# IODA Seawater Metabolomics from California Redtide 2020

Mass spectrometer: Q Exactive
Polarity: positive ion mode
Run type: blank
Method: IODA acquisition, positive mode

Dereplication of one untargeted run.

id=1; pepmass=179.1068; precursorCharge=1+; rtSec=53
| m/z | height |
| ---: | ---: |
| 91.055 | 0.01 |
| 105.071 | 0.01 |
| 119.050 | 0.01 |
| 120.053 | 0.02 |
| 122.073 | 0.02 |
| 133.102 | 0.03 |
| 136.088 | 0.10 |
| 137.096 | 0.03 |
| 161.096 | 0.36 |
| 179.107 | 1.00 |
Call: Likely formula C11H14O2 ([M+H]+, ion C11H15O2+). Estimated probability 0.87.
Assigned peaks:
- m/z 133.102 C10H13+
- m/z 136.088 C9H12O+•
- m/z 161.096 C11H13O+
- m/z 179.107 C11H15O2+ (precursor)

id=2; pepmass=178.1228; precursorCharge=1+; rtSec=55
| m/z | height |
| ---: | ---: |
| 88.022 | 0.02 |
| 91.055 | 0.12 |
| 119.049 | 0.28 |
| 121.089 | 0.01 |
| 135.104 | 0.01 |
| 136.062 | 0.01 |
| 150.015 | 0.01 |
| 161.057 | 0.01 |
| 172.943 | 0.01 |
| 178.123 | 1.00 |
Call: The ion is C11H16NO+. Estimated probability 1.00.
Chance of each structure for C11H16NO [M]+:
- [(E)-2-(4-hydroxyphenyl)ethenyl]-trimethylazanium, C[N+](C)(C)C=Cc1ccc(O)cc1 (0.12)
- trimethyl(phenacyl)azanium, C[N+](C)(C)CC(=O)c1ccccc1 (0.10)
- trimethyl-(4-methylbenzoyl)azanium, Cc1ccc(C(=O)[N+](C)(C)C)cc1 (0.06)
- (2-formylphenyl)methyl-trimethylazanium, C[N+](C)(C)Cc1ccccc1C=O (0.05)
- something else (0.67)
Assigned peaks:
- m/z 91.055 C7H7+
- m/z 119.049 C8H7O+
- m/z 178.123 C11H16NO+ (precursor)

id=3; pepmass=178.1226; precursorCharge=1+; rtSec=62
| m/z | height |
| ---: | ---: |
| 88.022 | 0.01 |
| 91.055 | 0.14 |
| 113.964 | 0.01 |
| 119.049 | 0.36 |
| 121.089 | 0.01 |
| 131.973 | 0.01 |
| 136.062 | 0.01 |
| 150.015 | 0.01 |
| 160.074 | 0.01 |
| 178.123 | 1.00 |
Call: The ion is C11H16NO+. Estimated probability 1.00.
Chance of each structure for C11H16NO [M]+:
- trimethyl(phenacyl)azanium, C[N+](C)(C)CC(=O)c1ccccc1 (0.51)
- something else (0.49)
Assigned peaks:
- m/z 91.055 C7H7+
- m/z 119.049 C8H7O+
- m/z 178.123 C11H16NO+ (precursor)

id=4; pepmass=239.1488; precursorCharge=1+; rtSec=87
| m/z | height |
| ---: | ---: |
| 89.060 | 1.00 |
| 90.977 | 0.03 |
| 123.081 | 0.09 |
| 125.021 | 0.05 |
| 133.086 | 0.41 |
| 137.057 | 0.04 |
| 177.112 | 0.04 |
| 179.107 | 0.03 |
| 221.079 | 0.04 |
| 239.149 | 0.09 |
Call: The ion is C10H23O6+. Class: Organooxygen compounds. Possibly formed in the source. Estimated probability 1.00.
Assigned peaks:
- m/z 89.060 C4H9O2+
- m/z 133.086 C6H13O3+
- m/z 239.149 C10H23O6+ (precursor)

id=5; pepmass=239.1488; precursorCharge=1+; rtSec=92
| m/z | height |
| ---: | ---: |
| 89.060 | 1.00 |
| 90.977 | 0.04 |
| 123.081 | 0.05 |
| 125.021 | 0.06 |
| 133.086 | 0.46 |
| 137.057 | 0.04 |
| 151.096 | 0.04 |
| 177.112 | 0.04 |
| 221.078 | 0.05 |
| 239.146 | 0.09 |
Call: The ion is C10H23O6+. Possibly formed in the source. Estimated probability 1.00.
Assigned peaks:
- m/z 89.060 C4H9O2+
- m/z 133.086 C6H13O3+
- m/z 177.112 C8H17O4+

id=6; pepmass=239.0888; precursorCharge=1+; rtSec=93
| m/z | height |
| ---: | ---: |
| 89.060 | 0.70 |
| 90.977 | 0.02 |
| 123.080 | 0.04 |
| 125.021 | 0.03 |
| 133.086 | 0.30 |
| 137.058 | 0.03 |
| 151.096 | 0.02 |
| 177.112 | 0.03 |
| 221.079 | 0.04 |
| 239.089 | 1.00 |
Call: Likely formula C10H16O5 ([M+Na]+, ion C10H16NaO5+). Estimated probability 0.91.
Assigned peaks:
- m/z 89.060 C4H9O2+
- m/z 125.021 C4H6NaO3+
- m/z 133.086 C6H13O3+
- m/z 137.058 C6H10NaO2+
- m/z 221.079 C10H14NaO4+
- m/z 239.089 C10H16NaO5+ (precursor)

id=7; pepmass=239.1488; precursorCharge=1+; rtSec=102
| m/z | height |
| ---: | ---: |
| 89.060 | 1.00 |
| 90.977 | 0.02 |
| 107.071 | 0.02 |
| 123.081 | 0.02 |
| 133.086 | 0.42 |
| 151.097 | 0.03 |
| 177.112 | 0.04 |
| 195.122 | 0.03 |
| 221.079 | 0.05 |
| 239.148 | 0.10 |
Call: The ion is C10H23O6+. Class: Organooxygen compounds. Possibly formed in the source. Estimated probability 1.00.
Assigned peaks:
- m/z 89.060 C4H9O2+
- m/z 133.086 C6H13O3+
- m/z 177.112 C8H17O4+
- m/z 239.148 C10H23O6+ (precursor)

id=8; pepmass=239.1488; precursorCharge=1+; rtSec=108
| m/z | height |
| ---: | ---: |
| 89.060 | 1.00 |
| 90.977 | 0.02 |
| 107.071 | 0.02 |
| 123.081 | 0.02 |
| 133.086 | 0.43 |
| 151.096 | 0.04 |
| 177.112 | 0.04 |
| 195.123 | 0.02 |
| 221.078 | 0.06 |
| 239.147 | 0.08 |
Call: The ion is C10H23O6+. Class: Organooxygen compounds. Possibly formed in the source. Estimated probability 1.00.
Assigned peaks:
- m/z 89.060 C4H9O2+
- m/z 133.086 C6H13O3+
- m/z 239.147 C10H23O6+ (precursor)

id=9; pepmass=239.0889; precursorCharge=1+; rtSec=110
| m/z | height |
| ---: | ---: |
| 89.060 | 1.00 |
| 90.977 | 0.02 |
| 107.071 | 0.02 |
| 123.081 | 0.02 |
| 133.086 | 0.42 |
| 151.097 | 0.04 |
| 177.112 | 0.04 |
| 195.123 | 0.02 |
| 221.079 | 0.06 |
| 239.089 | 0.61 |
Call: The ion is C10H16NaO5+. This ion alone may not settle the call. Estimated probability 0.93.
Assigned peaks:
- m/z 89.060 C4H9O2+
- m/z 133.086 C6H13O3+
- m/z 151.097 C6H15O4+
- m/z 221.079 C10H14NaO4+
- m/z 239.089 C10H16NaO5+ (precursor)

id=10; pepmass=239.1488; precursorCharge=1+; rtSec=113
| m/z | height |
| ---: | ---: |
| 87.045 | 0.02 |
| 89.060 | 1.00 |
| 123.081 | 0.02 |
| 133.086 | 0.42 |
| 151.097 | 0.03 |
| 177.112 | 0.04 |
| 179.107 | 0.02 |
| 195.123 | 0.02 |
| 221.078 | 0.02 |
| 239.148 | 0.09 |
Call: The ion is C10H23O6+. Possibly formed in the source. Estimated probability 1.00.
Assigned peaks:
- m/z 89.060 C4H9O2+
- m/z 133.086 C6H13O3+
- m/z 239.148 C10H23O6+ (precursor)

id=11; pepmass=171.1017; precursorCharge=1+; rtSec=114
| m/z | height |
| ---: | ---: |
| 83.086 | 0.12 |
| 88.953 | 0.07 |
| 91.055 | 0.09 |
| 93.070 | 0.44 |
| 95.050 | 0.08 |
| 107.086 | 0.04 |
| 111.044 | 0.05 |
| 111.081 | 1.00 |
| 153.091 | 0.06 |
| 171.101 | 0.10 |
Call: Level 3: related to the [M+H]+ ion of Godecke, O=C1CC2(CCCCC2)CO1, with +O (+15.9949 Da). Formula C9H14O3, [M+H]+. Treat the relationship as a lead only.
Assigned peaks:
- m/z 91.055 C7H7+
- m/z 93.070 C7H9+
- m/z 95.050 C6H7O+
- m/z 111.081 C7H11O+
- m/z 171.101 C9H15O3+ (precursor)

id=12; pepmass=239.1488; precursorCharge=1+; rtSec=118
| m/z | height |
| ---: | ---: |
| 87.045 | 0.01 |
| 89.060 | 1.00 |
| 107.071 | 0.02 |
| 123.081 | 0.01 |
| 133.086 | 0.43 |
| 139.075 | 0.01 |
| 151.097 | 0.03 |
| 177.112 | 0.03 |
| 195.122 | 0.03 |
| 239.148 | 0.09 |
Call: The ion is C10H23O6+. Class: Organooxygen compounds. Possibly formed in the source. Estimated probability 1.00.
Assigned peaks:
- m/z 89.060 C4H9O2+
- m/z 133.086 C6H13O3+
- m/z 239.148 C10H23O6+ (precursor)

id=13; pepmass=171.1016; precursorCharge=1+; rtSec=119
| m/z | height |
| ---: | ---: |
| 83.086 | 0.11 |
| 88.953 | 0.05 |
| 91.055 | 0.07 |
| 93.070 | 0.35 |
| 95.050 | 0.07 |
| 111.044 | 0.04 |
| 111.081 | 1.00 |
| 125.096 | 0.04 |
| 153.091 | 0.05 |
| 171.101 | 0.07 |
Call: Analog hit: Godecke | O=C1CC2(CCCCC2)CO1 | [M+H]+ | delta +15.9949 | +O. So [M+H]+ of C9H14O3. The link is tentative.
Assigned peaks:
- m/z 91.055 C7H7+
- m/z 93.070 C7H9+
- m/z 95.050 C6H7O+
- m/z 111.081 C7H11O+
- m/z 125.096 C8H13O+
- m/z 171.101 C9H15O3+ (precursor)

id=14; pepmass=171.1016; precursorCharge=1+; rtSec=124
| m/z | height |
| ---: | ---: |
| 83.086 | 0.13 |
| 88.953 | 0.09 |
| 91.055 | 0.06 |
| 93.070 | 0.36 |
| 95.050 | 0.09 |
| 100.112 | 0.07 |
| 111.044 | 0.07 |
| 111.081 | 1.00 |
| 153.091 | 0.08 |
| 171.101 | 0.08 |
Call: Likely formula C9H14O3 ([M+H]+, ion C9H15O3+). Estimated probability 0.86.
Assigned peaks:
- m/z 83.086 C6H11+
- m/z 91.055 C7H7+
- m/z 93.070 C7H9+
- m/z 95.050 C6H7O+
- m/z 111.044 C6H7O2+
- m/z 111.081 C7H11O+
- m/z 153.091 C9H13O2+
- m/z 171.101 C9H15O3+ (precursor)

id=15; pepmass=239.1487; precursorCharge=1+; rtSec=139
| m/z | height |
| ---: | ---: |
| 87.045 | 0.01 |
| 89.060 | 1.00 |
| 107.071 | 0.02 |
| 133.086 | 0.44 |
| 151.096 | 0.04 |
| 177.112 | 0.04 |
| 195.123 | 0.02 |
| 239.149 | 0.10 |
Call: The ion is C10H23O6+. Class: Organooxygen compounds. Possibly formed in the source. Estimated probability 1.00.
Assigned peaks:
- m/z 89.060 C4H9O2+
- m/z 133.086 C6H13O3+
- m/z 239.149 C10H23O6+ (precursor)

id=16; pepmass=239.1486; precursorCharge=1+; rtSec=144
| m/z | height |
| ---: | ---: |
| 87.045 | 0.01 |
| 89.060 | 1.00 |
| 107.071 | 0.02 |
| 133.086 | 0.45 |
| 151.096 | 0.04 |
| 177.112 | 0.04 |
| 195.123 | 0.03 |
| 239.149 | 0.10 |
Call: The ion is C10H23O6+. Class: Organooxygen compounds. Possibly formed in the source. Estimated probability 1.00.
Assigned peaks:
- m/z 89.060 C4H9O2+
- m/z 133.086 C6H13O3+
- m/z 177.112 C8H17O4+
- m/z 239.149 C10H23O6+ (precursor)

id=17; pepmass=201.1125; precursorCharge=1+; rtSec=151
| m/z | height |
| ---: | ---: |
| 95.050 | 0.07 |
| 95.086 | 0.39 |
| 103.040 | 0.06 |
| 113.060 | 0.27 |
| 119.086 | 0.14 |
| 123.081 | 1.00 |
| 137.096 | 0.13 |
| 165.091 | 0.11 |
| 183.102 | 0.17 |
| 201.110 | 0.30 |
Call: The ion is C10H17O4+. Estimated probability 0.99.
Assigned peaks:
- m/z 95.050 C6H7O+
- m/z 95.086 C7H11+
- m/z 103.040 C4H7O3+
- m/z 113.060 C6H9O2+
- m/z 119.086 C9H11+
- m/z 165.091 C10H13O2+
- m/z 183.102 C10H15O3+

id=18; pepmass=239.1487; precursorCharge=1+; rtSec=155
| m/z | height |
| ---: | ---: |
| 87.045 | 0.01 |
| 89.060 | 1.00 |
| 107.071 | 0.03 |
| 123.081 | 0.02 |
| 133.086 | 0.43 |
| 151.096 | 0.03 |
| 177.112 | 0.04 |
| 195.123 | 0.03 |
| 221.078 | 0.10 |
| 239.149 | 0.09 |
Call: The ion is C10H23O6+. Class: Organooxygen compounds. Possibly formed in the source. Estimated probability 1.00.
Assigned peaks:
- m/z 89.060 C4H9O2+
- m/z 133.086 C6H13O3+
- m/z 239.149 C10H23O6+ (precursor)

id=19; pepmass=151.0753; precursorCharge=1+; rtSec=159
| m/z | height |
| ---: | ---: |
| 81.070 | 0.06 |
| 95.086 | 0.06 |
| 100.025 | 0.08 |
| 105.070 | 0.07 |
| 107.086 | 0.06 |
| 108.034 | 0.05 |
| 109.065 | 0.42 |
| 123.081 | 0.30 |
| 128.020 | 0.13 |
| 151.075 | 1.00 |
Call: The ion is C9H11O2+. Estimated probability 1.00.
Assigned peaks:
- m/z 81.070 C6H9+
- m/z 95.086 C7H11+
- m/z 105.070 C8H9+
- m/z 107.086 C8H11+
- m/z 109.065 C7H9O+
- m/z 151.075 C9H11O2+ (precursor)

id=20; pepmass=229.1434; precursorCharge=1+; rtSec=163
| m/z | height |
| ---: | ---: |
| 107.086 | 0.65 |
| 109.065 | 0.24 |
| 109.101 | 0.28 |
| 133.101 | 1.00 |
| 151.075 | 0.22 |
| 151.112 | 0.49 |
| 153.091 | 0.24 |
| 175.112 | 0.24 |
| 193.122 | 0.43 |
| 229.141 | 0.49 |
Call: The ion is C12H21O4+. This ion alone may not settle the call. Estimated probability 0.98.
Assigned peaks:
- m/z 107.086 C8H11+
- m/z 109.065 C7H9O+
- m/z 109.101 C8H13+
- m/z 133.101 C10H13+
- m/z 151.075 C9H11O2+
- m/z 151.112 C10H15O+
- m/z 153.091 C9H13O2+
- m/z 175.112 C12H15O+
- m/z 193.122 C12H17O2+
